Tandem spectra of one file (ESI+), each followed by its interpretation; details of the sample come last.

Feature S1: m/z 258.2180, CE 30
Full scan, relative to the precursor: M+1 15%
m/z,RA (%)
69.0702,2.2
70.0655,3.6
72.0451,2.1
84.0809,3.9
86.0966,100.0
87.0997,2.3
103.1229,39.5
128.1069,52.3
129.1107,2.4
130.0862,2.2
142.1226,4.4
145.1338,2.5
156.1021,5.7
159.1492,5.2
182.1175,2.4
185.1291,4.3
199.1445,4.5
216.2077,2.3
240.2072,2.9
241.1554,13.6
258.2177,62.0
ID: Ion C13H28N3O2+, likely [M+H]+ of C13H27N3O2; structure open. Class: Carboxylic acids and derivatives. tR 4.8 min.
Chance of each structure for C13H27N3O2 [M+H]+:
9% CCC(C)C(NC(C)=O)C(=O)NCCCCCN (in silico)
5% CC(=O)NC(CC(C)C)C(=O)NCCCCCN (in silico)
86% not listed
Peak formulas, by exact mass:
m/z 86.0966 C5H12N+ (loss of C8H16N2O2)
m/z 103.1229 C5H15N2+ (loss of C8H13NO2)
m/z 128.1069 C7H14NO+ (loss of C6H14N2O)
m/z 142.1226 C8H16NO+ (loss of C5H12N2O)
m/z 156.1021 C8H14NO2+ (loss of C5H14N2)
m/z 159.1492 C8H19N2O+ (loss of C5H9NO)
m/z 185.1291 C9H17N2O2+ (loss of C4H11N)
m/z 199.1445 C10H19N2O2+ (loss of C3H9N)
m/z 258.2177 precursor

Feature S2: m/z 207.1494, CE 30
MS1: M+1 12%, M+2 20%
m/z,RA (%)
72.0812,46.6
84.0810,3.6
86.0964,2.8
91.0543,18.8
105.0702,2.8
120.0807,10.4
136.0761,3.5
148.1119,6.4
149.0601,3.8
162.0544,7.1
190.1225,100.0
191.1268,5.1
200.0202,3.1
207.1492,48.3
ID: Ion C12H19N2O+, likely [M+H]+ of C12H18N2O; structure open. Class: Benzene and substituted derivatives. tR 4.8 min.
Chance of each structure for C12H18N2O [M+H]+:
22% N-(4-aminobutyl)-2-phenylacetamide, NCCCCNC(=O)Cc1ccccc1 (in silico)
78% not listed
Peak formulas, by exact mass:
m/z 72.0812 C4H10N+ (loss of C8H9NO)
m/z 91.0543 C7H7+ (loss of C5H12N2O)
m/z 120.0807 C8H10N+ (loss of C4H9NO)
m/z 148.1119 C10H14N+ (loss of C2H5NO)
m/z 190.1225 C12H16NO+ (loss of NH3)
m/z 207.1492 precursor

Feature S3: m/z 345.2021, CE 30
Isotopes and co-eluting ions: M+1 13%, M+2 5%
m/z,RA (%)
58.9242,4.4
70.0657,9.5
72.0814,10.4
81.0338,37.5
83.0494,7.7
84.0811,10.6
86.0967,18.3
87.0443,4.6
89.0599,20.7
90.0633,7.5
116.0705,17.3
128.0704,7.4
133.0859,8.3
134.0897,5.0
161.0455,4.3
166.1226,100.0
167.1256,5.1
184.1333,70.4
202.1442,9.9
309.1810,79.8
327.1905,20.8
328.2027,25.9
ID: Ion formula probably C16H29N2O6+. Another ion of the same compound would help confirm this. tR 4.9 min.
Peak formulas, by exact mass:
m/z 70.0657 C4H8N+
m/z 72.0814 C4H10N+
m/z 81.0338 C5H5O+
m/z 83.0494 C5H7O+
m/z 84.0811 C5H10N+
m/z 86.0967 C5H12N+
m/z 87.0443 C4H7O2+
m/z 89.0599 C4H9O2+
m/z 116.0705 C5H10NO2+
m/z 128.0704 C6H10NO2+
m/z 133.0859 C6H13O3+
m/z 166.1226 C10H16NO+ (loss of C6H13NO5)
m/z 184.1333 C10H18NO2+ (loss of C6H11NO4)
m/z 202.1442 C10H20NO3+ (loss of C6H9NO3)
m/z 309.1810 C16H25N2O4+ (loss of 2 H2O)
m/z 327.1905 C16H27N2O5+ (loss of H2O)

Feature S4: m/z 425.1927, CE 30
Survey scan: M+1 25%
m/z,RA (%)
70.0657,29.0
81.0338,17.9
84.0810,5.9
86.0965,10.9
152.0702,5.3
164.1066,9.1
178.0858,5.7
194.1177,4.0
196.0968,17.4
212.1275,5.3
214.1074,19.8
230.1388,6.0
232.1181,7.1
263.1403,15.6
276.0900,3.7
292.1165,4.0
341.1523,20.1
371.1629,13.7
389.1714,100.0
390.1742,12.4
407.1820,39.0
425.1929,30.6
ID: Ion C20H29N2O8+, likely [M+H]+ of C20H28N2O8; structure open. Class: Carboxylic acids and derivatives. tR 4.8 min.
Chance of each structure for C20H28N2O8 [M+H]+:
10% O=C(O)C(Cc1ccccc1)NC(=O)C1CCCN1CC(=O)C(O)C(O)C(O)CO (in silico)
9% O=C(O)C(Cc1ccccc1)NC(=O)C1CCCN1CC1(O)OC(CO)C(O)C1O (in silico)
81% not listed
Peak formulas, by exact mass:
m/z 70.0657 C4H8N+
m/z 81.0338 C5H5O+
m/z 84.0810 C5H10N+
m/z 86.0965 C5H12N+
m/z 152.0702 C8H10NO2+
m/z 164.1066 C10H14NO+
m/z 178.0858 C10H12NO2+
m/z 196.0968 C10H14NO3+
m/z 212.1275 C11H18NO3+
m/z 214.1074 C10H16NO4+
m/z 230.1388 C11H20NO4+ (loss of C9H9NO4)
m/z 232.1181 C10H18NO5+ (loss of C10H11NO3)
m/z 389.1714 C20H25N2O6+ (loss of 2 H2O)
m/z 407.1820 C20H27N2O7+ (loss of H2O)
m/z 425.1929 precursor

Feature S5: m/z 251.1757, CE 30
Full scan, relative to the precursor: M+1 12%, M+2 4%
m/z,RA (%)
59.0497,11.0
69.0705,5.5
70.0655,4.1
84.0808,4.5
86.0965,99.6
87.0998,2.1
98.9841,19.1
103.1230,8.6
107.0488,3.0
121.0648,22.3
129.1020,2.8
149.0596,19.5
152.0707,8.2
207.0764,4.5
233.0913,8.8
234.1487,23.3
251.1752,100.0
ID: Ion C14H23N2O2+, likely [M+H]+ of C14H22N2O2; structure open. tR 4.8 min.
Chance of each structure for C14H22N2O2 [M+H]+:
14% NCCCCCNC(=O)CCc1ccccc1O (in silico)
7% NCCCCCNC(=O)CCc1ccc(O)cc1 (in silico)
79% not listed
Peak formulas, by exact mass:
m/z 59.0497 C3H7O+ (loss of C11H16N2O)
m/z 69.0705 C5H9+ (loss of C9H14N2O2)
m/z 70.0655 C4H8N+ (loss of C10H15NO2)
m/z 84.0808 C5H10N+ (loss of C9H13NO2)
m/z 86.0965 C5H12N+ (loss of C9H11NO2)
m/z 103.1230 C5H15N2+ (loss of C9H8O2)
m/z 121.0648 C8H9O+ (loss of C6H14N2O)
m/z 149.0596 C9H9O2+ (loss of C5H14N2)
m/z 152.0707 C8H10NO2+ (loss of C6H13N)
m/z 234.1487 C14H20NO2+ (loss of NH3)
m/z 251.1752 precursor

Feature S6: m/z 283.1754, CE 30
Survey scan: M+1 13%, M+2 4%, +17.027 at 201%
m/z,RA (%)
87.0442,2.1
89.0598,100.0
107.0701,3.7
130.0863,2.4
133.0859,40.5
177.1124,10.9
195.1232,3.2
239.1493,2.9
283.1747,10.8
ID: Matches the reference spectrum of Hexaethylene glycol. Formula C12H26O7, ion [M+H]+, structure OCCOCCOCCOCCOCCOCCO. Class: Organooxygen compounds. tR 4.9 min.
Peak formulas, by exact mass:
m/z 87.0442 C4H7O2+ (loss of C8H20O5)
m/z 89.0598 C4H9O2+ (*CCOCCO)
m/z 133.0859 C6H13O3+ (*CCOCCOCCO)
m/z 177.1124 C8H17O4+ (*CCOCCOCCOCCO)
m/z 195.1232 C8H19O5+ (*OCCOCCOCCOCCO)
m/z 239.1493 C10H23O6+ (loss of C2H4O)
m/z 283.1747 precursor

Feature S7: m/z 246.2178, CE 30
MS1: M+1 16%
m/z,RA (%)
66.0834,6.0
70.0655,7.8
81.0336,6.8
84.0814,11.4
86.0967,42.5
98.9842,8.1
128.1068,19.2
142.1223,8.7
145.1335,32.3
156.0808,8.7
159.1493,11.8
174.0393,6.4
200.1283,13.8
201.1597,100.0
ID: Ion C12H28N3O2+, likely [M+NH4]+ of C12H24N2O2; structure open. Class: Carboxylic acids and derivatives. tR 4.8 min.
Chance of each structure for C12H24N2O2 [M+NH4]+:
11% N-[5-(propanoylamino)pentyl]butanamide, CCCC(=O)NCCCCCNC(=O)CC
4% CCCCC(=O)NCCCCCNC(C)=O (in silico)
85% not listed
Peak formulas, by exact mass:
m/z 70.0655 C4H8N+ (loss of C8H20N2O2)
m/z 81.0336 C5H5O+ (loss of C7H23N3O)
m/z 84.0814 C5H10N+ (loss of C7H18N2O2)
m/z 86.0967 C5H12N+ (loss of C7H16N2O2)
m/z 128.1068 C7H14NO+ (loss of C5H14N2O)
m/z 142.1223 C8H16NO+ (loss of C4H12N2O)
m/z 145.1335 C7H17N2O+ (loss of C5H11NO)
m/z 159.1493 C8H19N2O+ (loss of C4H9NO)
m/z 201.1597 C10H21N2O2+ (loss of C2H7N)

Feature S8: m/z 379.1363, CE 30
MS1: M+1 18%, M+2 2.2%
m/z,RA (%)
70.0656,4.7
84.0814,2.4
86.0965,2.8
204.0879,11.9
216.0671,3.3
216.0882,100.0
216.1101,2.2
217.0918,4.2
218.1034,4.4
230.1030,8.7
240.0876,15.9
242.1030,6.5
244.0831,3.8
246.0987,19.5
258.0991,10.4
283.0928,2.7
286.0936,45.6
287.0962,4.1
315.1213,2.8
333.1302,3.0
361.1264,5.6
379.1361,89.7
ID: Ion C15H19N6O6+, likely [M+H]+ of C15H18N6O6; structure open. tR 4.9 min.
Chance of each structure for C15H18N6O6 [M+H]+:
22% COC(=O)NC(C(=O)O)C(O)Cc1c(C)nc2n(C)c3nc[nH]c3c(=O)n12 (in silico)
78% not listed
Peak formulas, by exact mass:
m/z 70.0656 C4H8N+
m/z 204.0879 C9H10N5O+ (loss of C6H9NO5)
m/z 216.0882 C10H10N5O+ (loss of C5H9NO5)
m/z 218.1034 C10H12N5O+ (loss of C5H7NO5)
m/z 246.0987 C11H12N5O2+ (loss of C4H7NO4)
m/z 258.0991 C12H12N5O2+ (loss of C3H7NO4)
m/z 286.0936 C13H12N5O3+ (loss of C2H7NO3)
m/z 361.1264 C15H17N6O5+ (loss of H2O)
m/z 379.1361 precursor

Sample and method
Mass spectrometer: Thermo Scientific Q Exactive Plus
